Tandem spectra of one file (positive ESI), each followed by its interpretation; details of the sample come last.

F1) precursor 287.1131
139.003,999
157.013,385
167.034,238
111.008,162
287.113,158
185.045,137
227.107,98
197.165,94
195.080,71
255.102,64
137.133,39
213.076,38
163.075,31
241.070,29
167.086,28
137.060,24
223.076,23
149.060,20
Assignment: Main product ions: 185.045 C8H9O5+, 167.034 C8H7O4+, 157.013 C6H5O5+, 111.008 C5H3O3+. The ion is C13H19O7+. Class: Carboxylic acids and derivatives. Elutes at 2.7 min.

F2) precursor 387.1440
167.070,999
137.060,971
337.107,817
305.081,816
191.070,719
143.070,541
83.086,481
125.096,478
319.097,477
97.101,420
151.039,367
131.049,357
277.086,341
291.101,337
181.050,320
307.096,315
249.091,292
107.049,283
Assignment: The ion is C21H23O7+. Elutes at 3.8 min.

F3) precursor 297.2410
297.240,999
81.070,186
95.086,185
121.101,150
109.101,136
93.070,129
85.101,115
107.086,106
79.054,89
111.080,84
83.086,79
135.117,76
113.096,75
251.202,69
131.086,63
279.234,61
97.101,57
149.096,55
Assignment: Fragment formulas: 121.101 C9H13+, 95.086 C7H11+, 81.070 C6H9+. Tentative: FA 18:2;O (C18H32O3, [M+H]+). Compound class: fatty acid. Elutes at 5.9 min.

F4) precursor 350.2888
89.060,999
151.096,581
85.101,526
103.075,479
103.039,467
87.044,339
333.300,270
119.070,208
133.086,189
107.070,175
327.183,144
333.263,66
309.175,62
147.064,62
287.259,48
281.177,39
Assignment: Main product ions: 151.096 C6H15O4+, 103.075 C5H11O2+, 85.101 C6H13+. Likely formula C18H36O5 ([M+NH4]+, ion C18H40NO5+). Elutes at 6.6 min.

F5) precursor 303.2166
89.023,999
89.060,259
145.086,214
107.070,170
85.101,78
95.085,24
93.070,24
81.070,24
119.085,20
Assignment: Assigned ions: 89.060 C4H9O2+, 89.023 C3H5O3+. Likely formula C16H30O5 ([M+H]+, ion C16H31O5+). Elutes at 6.7 min.

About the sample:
Organism listed for the study: Homo sapiens
Instrument: Q Exactive
Material: surface swab
Extract: ethanol
Setting: house
Project: Homechem LCMS data
Tags: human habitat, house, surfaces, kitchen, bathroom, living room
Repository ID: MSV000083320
